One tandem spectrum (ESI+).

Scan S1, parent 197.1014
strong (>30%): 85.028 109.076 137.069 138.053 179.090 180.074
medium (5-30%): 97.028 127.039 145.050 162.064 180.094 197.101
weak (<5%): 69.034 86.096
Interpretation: Formula C6H14N4O2, ion [M+Na]+. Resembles Arginine (N=C(N)NCCCC(N)C(=O)O) but not peak for peak; possibly an isomer. Class: Carboxylic acids and derivatives. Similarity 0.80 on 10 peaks. It comes off at 0.2 min.
Assigned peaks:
137.069 C5H10N2NaO+ loss of CH4N2O
138.053 C5H9NNaO2+ loss of CH5N3
179.090 C6H12N4NaO+ loss of H2O
180.074 C6H11N3NaO2+ loss of NH3
197.101 C6H14N4NaO2+ (precursor)

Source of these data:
Species: Lactobacillus plantarum
Acquired on: Q Exactive
Preparation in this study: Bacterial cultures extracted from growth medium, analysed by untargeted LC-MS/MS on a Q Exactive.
Strain: G000203855 | Lactiplantibacillus plantarum ATCC BAA 793
Project: In vitro cultured bacteria with or with bile salts
Accession: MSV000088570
